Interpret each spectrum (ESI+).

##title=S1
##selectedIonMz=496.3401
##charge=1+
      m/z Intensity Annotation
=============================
  60.0794       112
  81.0696        54
  86.0996        46
 104.1067       599 C5H14NO+
 109.1149        22
 125.0029        23
 163.0100        85
 166.0624        64 C5H13NO3P+
 184.0706       999
 184.1397        53
 185.0693        44
 199.0294        31
 283.2601        25
 478.3127        57
//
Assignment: [M+H]+ of LPC 16:0, C24H50NO7P; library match, given at the level the spectrum supports. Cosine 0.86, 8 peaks. Retention 1.7 min.

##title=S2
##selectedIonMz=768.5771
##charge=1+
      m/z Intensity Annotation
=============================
  53.0360        56
  68.0828        65
  95.0865        83
  98.8674        56
 180.0248        60
 184.0687       722
 184.1920        69
 194.1213        59
 253.2446        60
 269.9250        58
 326.2514        59
 350.0984        62
 428.2203        59
 444.4409        56 C27H58NO3+
 480.7558        67
 528.8005        77
 540.3544        72
 540.8481        92
 579.5355       999
 579.7545       133
 580.9009        71
 583.3566        57 C28H56O10P+
 627.5179        85 C37H71O7+
 653.9186        59
 676.1912        98
 696.0865        56
 751.1450        59
 760.3510        62
//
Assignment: Level 3: PG 34:0 | C40H79O10P | [M+NH4]+. Retention 5.6 min.

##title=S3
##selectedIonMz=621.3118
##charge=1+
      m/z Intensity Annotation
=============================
  57.0699       174   C4H9+
 147.1131       107
 159.0810       131
 163.0161        36
 205.0263        38
 211.0451        58
 213.1653        60
 215.1532        54
 223.0501       272
 225.0678        39
 227.0479        33
 231.0808        53
 231.1704        58
 241.0561        50
 241.1942        43 C18H25+
 243.1710        71
 271.2030       190
 279.1120       405 C8H25O6P2+
 287.1384        54
 297.1266        55 C22H17O+
 335.1760       158 C19H28O3P+
 433.1484       214
 453.1231       430 C21H27O7P2+
 509.1848       999 C25H35O7P2+
 509.3047        56
 510.5984        35
 565.2528       261
 621.3099       882 C33H51O7P2+ (precursor)
//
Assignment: Likely formula C33H50O7P2 ([M+H]+, ion C33H51O7P2+). Likely class: Benzene and substituted derivatives. (p = 0.92). Retention 3.6 min.
Possible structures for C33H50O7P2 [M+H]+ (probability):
  CC(C)(C)c1ccc(OP2OCC3(CO2)COP(=O)(Oc2ccc(C(C)(C)C)cc2C(C)(C)C)OC3)c(C(C)(C)C)c1 (30%)
  CC(C)(C)c1ccc(OP2(=O)OCC3(CO2)COP(=O)(c2ccc(C(C)(C)C)cc2C(C)(C)C)OC3)c(C(C)(C)C)c1 (in silico) (4%)
  none of these (66%)

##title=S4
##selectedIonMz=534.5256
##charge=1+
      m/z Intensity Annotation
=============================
  57.0723        30
  67.0517        43
  82.0660        26
  86.0939        46
 108.0121        21
 168.1747        54 C11H22N+
 252.2662       115
 252.3189        20
 264.2207        34
 264.2689       999 C18H34N+
 265.2654        25
 280.7233        20
 282.2794       207 C18H36NO+
 502.3784        20
//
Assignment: Head-group and chain ions give ceramide: Cer 18:1;O2/17:0, C35H69NO3, [M+H-H2O]+. Double-bond positions are not determined. Retention 6.0 min.

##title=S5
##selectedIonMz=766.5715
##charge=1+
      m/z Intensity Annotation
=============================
  55.8972        77
 184.0723       999 C5H15NO4P+
 184.1371        56
 184.1761        53
 274.9877        50
 326.8673        54
 367.1092        43
 373.0572        73
 381.2418        43 C25H33O3+
 394.1345        41
 464.2180        41
 480.3263        93
 480.3643        65
 493.3424        56 C29H50O4P+
 507.3981        47
 529.2331        66
 540.3268        50
 624.0381        68
 625.5123       307 C34H74O7P+
 625.5787        83
 627.9650        42
 638.9195        49
 639.5452        47 C39H76O4P+
 644.4631       139 C35H67NO7P+
 645.7133        41
 729.4927        47
 762.0450        44
 766.5605        76
//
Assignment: [M+H]+ of PC O-36:5, C44H80NO7P (rule-based lipid annotation). Retention 5.3 min.

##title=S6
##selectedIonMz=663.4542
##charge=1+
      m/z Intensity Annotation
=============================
 327.0701        38
 383.1435        63
 439.2082       158
 495.2648       795 C30H40O4P+
 495.4193        31
 496.2727        23
 551.3282       999 C34H48O4P+
 551.4947        41
 552.3300        62
 607.3892       813 C38H56O4P+ (loss of C4H8)
 607.5745        23
 608.3969        25
 663.4570       168 C42H64O4P+ (precursor)
//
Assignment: C42H63O4P, seen as [M+H]+. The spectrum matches Tris(2,4-di-tert-butylphenyl)phosphate, CC(C)(C)c1ccc(OP(=O)(Oc2ccc(C(C)(C)C)cc2C(C)(C)C)Oc2ccc(C(C)(C)C)cc2C(C)(C)C)c(C(C)(C)C)c1 (MSI level 2). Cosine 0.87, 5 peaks. Retention 5.9 min.

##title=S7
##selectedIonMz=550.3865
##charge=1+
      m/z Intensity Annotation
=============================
  86.1003        84
 102.8589        37
 104.1060       632 C5H14NO+
 109.0978        42
 170.8354        41
 184.0731       999 C5H15NO4P+
 184.1213        91
 199.1226        40
 218.2105        38
 238.1538        42
 258.1122       103
 284.7114        40
 356.2214        87
 367.3303        59
 406.4883        40
 445.7254        41
 445.8336        48
 466.0574        51
 495.9223        48
 517.6838        37
 532.3756        96 C28H55NO6P+ (loss of H2O)
 540.2064        49
//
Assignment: LPC 20:1, C28H56NO7P, [M+H]+; lysophosphatidylcholine by its class-specific fragments. The chain is known only by its carbons and double bonds. Retention 2.4 min.

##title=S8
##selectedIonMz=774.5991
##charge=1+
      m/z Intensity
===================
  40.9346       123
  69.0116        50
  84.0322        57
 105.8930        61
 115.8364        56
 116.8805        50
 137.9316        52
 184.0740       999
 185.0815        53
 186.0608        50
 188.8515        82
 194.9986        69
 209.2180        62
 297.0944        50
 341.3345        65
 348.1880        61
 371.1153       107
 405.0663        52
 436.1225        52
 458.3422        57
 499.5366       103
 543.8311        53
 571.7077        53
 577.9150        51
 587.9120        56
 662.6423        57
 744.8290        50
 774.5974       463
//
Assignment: Lipid: PC 35:1 (C43H84NO8P, [M+H]+). Sum composition; the individual chains are not resolved. Retention 5.8 min.

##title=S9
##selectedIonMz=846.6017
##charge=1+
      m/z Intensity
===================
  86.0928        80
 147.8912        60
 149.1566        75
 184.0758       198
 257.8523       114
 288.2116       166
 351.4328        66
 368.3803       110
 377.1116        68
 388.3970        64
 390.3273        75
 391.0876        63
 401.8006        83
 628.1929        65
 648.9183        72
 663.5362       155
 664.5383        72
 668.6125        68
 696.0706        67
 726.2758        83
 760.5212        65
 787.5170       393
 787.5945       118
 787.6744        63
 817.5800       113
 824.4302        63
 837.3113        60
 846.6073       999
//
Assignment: No confident match or formula. Retention 5.8 min.

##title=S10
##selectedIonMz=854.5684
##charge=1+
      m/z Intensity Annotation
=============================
  58.0217        28
  59.0726       120
  72.0630        21
  86.0987        29
 104.1095        55
 125.9750        22
 137.0523        20
 165.0413        26
 184.0717       999 C9H12O4+•
 184.1558        36
 184.2000        53
 184.2303        28
 245.1524        23
 281.7830        22
 352.2407        24
 406.8442        22
 468.4679        21
 517.2642        28
 525.6378        62
 580.4606        22
 667.0706        24
 801.7297        21
 806.7142        24
 807.3996        22
 854.5715       257 C50H81NO8P+ (precursor)
//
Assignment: Fragments are those of a phosphatidylcholine. Mass fits PC 42:10, C50H80NO8P, as [M+H]+. Retention 4.3 min.

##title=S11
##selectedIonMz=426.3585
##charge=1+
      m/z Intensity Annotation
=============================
  57.0304       152
  60.0835       276
  67.0641        58
  68.0560        77
  79.0613       161
  85.0281       999 C4H5O2+
  85.0890        54
 113.0943       190
 129.0756        77
 129.1127        65
 144.0940        45
 209.8634        38
 241.1297        67
 250.1431        41
 269.1733        59 C15H25O4+
 279.1189       135
 356.3167        50
 370.6798        60
 404.9966        40
 421.4831        47
//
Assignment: Composition C25H48NO4+; not identified further. (p = 0.97). Retention 1.8 min.

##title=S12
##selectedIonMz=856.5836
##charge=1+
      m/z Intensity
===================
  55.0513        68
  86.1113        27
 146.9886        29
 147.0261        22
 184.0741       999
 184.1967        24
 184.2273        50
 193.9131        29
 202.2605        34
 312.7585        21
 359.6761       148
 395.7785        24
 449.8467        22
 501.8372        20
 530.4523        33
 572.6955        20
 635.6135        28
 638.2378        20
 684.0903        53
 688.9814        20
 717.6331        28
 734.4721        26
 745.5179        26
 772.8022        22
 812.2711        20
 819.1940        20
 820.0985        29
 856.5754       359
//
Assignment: phosphatidylcholine; PC 42:9; C50H82NO8P; [M+H]+. Sum composition; the individual chains are not resolved. Retention 4.7 min.

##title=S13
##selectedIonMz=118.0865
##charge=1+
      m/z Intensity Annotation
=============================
  52.9524       102
  56.0004       101
  58.0649       999 C3H8N+ (loss of C2H4O2)
  59.0725       281
  79.9960       109
  84.8680        98
//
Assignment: Composition C5H12NO2+; not identified further. (p = 1.00). Retention 2.2 min.

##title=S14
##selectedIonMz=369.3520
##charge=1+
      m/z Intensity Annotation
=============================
  45.0454       288
  55.0535       637   C4H7+
  57.0695       655   C4H9+
  67.0545       428   C5H7+
  69.0694       380   C5H9+
  71.0843       166
  79.0539       388   C6H7+
  81.0709       430
  83.0852       332  C6H11+
  93.0708       541
  94.0657       163
  95.0854       999  C7H11+
 105.0724       159
 107.0854       558  C8H11+
 107.1105       149
 109.0991       325
 111.1168       319  C8H15+
 119.0837       510
 123.1422       335
 133.1022       168
 135.1160       315 C10H15+
 147.1153       140
 149.1289       133
 161.1315       516 C12H17+
 177.1631       208 C13H21+
 189.1627       133 C14H21+
 220.2124       235
 287.2717       210 C21H35+ (loss of C6H10)
//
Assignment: Composition C27H45+; not identified further. (p = 1.00). Retention 4.8 min.
Possible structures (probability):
  Cholestan-3-One, CC(C)CCCC(C)C1CCC2C3CCC4CC(=O)CCC4(C)C3CCC12C as [M+H-H2O]+ (14%)
  5alpha-cholest-7-en-3beta-ol, CC(C)CCCC(C)C1CCC2C3=CCC4CC(O)CCC4(C)C3CCC21C as [M+H-H2O]+ (6%)
  9,10-seco-5,7,10(19)-cholestatriene, C=C1CCCCC1=CC=C1CCCC2(C)C1CCC2C(C)CCCC(C)C as [M+H]+ (6%)
  none of these (74%)

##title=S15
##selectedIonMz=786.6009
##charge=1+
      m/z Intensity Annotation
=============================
  46.0342        30
  76.0367        33
  86.0952       191 C5H12N+
  88.8919        28
 104.1066        93 C5H14NO+
 124.0822       535
 124.1245        49
 124.1439        28
 125.1099        27
 184.0754       999 C12H10NO+
 184.2147        41
 316.3363        34
 318.7724        31
 360.3060        31
 394.0551        27
 403.9221        46
 422.9833        28
 451.0646        27
 490.1129        56
 528.9241        27
 553.7224        31
 568.6480        30
 609.3196        28
 629.3452        28
 703.7452        28
 754.3790        92
 781.0642        28
 786.6116       241
//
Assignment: Composition C44H85NO8P+; not identified further. Likely class: Glycerophospholipids. (p = 1.00). Retention 6.0 min.

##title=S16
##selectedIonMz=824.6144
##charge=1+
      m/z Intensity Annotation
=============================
 184.0717       999 C9H12O4+•
 184.1155       129
 184.1683        35
 184.1875        23
 185.0874        26
 214.2360        22
//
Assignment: Formula only (level 4): ion C47H87NO8P+; adduct uncertain. Retention 5.9 min.

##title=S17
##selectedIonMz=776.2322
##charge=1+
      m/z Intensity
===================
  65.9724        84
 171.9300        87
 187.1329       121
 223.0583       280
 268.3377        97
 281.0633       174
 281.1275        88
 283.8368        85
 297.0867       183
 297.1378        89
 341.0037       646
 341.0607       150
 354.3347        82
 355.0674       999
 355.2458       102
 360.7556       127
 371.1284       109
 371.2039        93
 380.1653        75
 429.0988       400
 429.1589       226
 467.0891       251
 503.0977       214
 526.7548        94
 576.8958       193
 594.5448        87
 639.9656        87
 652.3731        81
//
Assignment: Unknown. Retention 4.1 min.

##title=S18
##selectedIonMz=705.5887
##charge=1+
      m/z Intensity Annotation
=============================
  71.0692        35
  86.0953       184 C5H12N+
 168.8111        39
 178.8767        30
 184.0738       999
 184.1338        99
 184.1748        40
 185.0676        44 C4H14N2O4P+
 186.0675        43
 236.8493        38
 243.7522        29
 276.9725        40
 303.0644        29
 312.1928        32
 321.0134        29
 356.7615        67
 419.9983        37
 443.7866        29
 453.6665        32
 492.8957        29
 506.8695        58
 565.7062        29
 584.8856       176
 596.8207        29
 599.0097        29
 624.5266        32
 634.6582        40
 705.5845        76 C39H82N2O6P+ (precursor)
//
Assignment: sphingomyelin; SM 34:0;O2; C39H81N2O6P; [M+H]+. Retention 5.0 min.

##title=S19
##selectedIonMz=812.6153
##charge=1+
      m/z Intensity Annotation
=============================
  58.9264        50
  69.9206        54
  87.1026        80
 135.0754        24
 176.0898        28
 181.7770        40
 184.0721       999 C5H15NO4P+
 184.1850        34
 185.0808       106 C9H13O4+
 185.1209        33
 280.7714        23
 316.9496        26
 331.1809        44
 357.0652        27
 406.8557        36
 434.0518        24
 435.3070        26
 462.8555        25
 482.0659        29
 524.3649        78
 532.7850        50
 602.9129        31
 708.6355        26
 729.2669        24
 754.6002        23
 783.0674        27
 812.6258       315
//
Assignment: [M+H]+ of PC 38:3, C46H86NO8P (rule-based lipid annotation). Only the total of carbons and double bonds is known. Retention 6.0 min.

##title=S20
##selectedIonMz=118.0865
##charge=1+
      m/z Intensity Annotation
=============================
  42.0368       191
  53.0611        78
  58.0648       999 C3H8N+ (loss of C2H4O2)
  71.0834       165
//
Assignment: Composition C5H12NO2+; not identified further. (p = 0.99). Retention 2.9 min.

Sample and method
Species: Rattus norvegicus
Study design: Rats were fed diets differing in starch type (control amylopectin starch, high-amylose resistant starch, whole grain waxy flour, whole grain high-amylose flour). Plasma metabolites, especially indoles and bile salts that gut microbiota may modify, were profiled by mass spectrometry.
Treatment: control diet (Amioca starch, no resistant starch)
Method: lipidomics CSH MS/MS positive
Group: pooled sample per diet group
Material: plasma
Project: Metabolomics Workbench ST000343 - GNPS - Modification of metabolites by gut microbiota in response to diet
